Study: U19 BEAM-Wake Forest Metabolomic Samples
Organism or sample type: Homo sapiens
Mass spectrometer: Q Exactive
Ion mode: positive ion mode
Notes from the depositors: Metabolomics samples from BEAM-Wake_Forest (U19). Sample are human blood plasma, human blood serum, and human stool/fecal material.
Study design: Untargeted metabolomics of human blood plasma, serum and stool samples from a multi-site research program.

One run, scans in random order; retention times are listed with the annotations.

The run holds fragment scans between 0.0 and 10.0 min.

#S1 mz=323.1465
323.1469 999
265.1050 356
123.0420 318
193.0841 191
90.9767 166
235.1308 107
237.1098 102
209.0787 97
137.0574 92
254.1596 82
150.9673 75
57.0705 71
Ion C15H24NaO6+, likely [M+Na]+ of C15H24O6; structure open. Confidence 0.93. Elutes at 8.22 min.
Annotated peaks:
57.0705 C4H9+
123.0420 C5H8NaO2+
137.0574 C6H10NaO2+
193.0841 C9H14NaO3+
209.0787 C9H14NaO4+
235.1308 C12H20NaO3+
237.1098 C11H18NaO4+
265.1050 C12H18NaO5+
323.1469 C15H24NaO6+ precursor
Possible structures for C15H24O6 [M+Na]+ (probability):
0.06 C=CCOC1C(C2COC(C)(C)O2)OC2OC(C)(C)OC21
0.06 C=CCC1(O)C(C2COC(C)(C)O2)OC2OC(C)(C)OC21
0.03 C=CC1(O)C2OC(C)(C)OC2OC1(C)C1COC(C)(C)O1
0.85 not listed

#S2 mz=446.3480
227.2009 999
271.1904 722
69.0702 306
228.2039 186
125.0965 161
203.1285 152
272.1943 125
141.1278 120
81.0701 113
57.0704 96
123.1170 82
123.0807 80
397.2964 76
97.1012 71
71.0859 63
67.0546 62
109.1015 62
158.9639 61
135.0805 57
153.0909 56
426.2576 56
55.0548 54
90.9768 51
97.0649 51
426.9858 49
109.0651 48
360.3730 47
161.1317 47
Ion C24H48NO6+, likely [M+NH4]+ of C24H44O6; structure open. Confidence 0.99. Elutes at 7.04 min.
Annotated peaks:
55.0548 C4H7+
57.0704 C4H9+
67.0546 C5H7+
69.0702 C5H9+
71.0859 C5H11+
81.0701 C6H9+
97.0649 C6H9O+
97.1012 C7H13+
109.0651 C7H9O+
109.1015 C8H13+
123.0807 C8H11O+
123.1170 C9H15+
125.0965 C8H13O+
135.0805 C9H11O+
141.1278 C9H17O+
153.0909 C9H13O2+
203.1285 C10H19O4+
227.2009 C14H27O2+
271.1904 C15H27O4+
397.2964 C23H41O5+

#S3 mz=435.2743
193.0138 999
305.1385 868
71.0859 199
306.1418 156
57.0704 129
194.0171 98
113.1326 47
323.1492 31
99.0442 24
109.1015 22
Ion C25H39O6+, likely [M+H]+ of C25H38O6; structure open. Confidence 0.97. Elutes at 6.95 min.
Annotated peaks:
57.0704 C4H9+
71.0859 C5H11+
113.1326 C8H17+
193.0138 C9H5O5+
305.1385 C17H21O5+
Possible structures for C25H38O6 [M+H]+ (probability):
0.10 2,5-bis(2-ethylhexoxycarbonyl)benzoic acid, CCCCC(CC)COC(=O)c1ccc(C(=O)OCC(CC)CCCC)c(C(=O)O)c1
0.06 2,4-Di-(2-ethylhexyl) trimellitate, CCCCC(CC)COC(=O)c1ccc(C(=O)O)c(C(=O)OCC(CC)CCCC)c1
0.06 3,4-bis(2-ethylhexoxycarbonyl)benzoic acid, CCCCC(CC)COC(=O)c1ccc(C(=O)O)cc1C(=O)OCC(CC)CCCC
0.04 2,5-bis(octoxycarbonyl)benzoic acid, CCCCCCCCOC(=O)c1ccc(C(=O)OCCCCCCCC)c(C(=O)O)c1
0.74 not listed

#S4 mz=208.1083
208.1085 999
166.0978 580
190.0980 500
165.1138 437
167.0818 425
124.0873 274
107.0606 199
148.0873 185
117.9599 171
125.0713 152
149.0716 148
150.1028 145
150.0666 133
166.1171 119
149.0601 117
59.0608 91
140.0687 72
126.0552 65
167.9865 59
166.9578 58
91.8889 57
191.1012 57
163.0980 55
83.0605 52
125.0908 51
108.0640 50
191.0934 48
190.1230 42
The ion is C10H14N3O2+. Confidence 0.92. Elutes at 8.26 min.
Annotated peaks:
59.0608 C2H7N2+
83.0605 C4H7N2+
107.0606 C6H7N2+
124.0873 C6H10N3+
125.0713 C6H9N2O+
126.0552 C6H8NO2+
148.0873 C8H10N3+
149.0601 C9H9O2+
149.0716 C8H9N2O+
150.0666 C7H8N3O+
150.1028 C8H12N3+
166.0978 C8H12N3O+
167.0818 C8H11N2O2+
190.0980 C10H12N3O+
208.1085 C10H14N3O2+ precursor

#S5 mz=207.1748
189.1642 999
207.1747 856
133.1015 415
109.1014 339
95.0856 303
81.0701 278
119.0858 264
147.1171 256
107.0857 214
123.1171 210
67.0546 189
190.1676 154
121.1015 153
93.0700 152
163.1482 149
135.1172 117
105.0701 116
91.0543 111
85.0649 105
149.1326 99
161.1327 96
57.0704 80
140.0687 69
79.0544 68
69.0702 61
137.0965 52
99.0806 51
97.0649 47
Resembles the [M+H]+ spectrum of b-Caryophyllene oxide (C=C1CCC2OC2(C)CCC2C1CC2(C)C, m/z 221.1900); the precursor differs by -CH2. So [M+H]+ of C14H22O. Probably one CH2 fewer (demethylated form or lower homolog); the site is not known. The scaffold is a hypothesis. Elutes at 6.96 min.
Annotated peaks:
57.0704 C4H9+
67.0546 C5H7+
69.0702 C5H9+
79.0544 C6H7+
81.0701 C6H9+
85.0649 C5H9O+
91.0543 C7H7+
93.0700 C7H9+
95.0856 C7H11+
97.0649 C6H9O+
105.0701 C8H9+
107.0857 C8H11+
109.1014 C8H13+
119.0858 C9H11+
121.1015 C9H13+
123.1171 C9H15+
133.1015 C10H13+
135.1172 C10H15+
137.0965 C9H13O+
147.1171 C11H15+
149.1326 C11H17+
161.1327 C12H17+
163.1482 C12H19+
189.1642 C14H21+
207.1747 C14H23O+ precursor
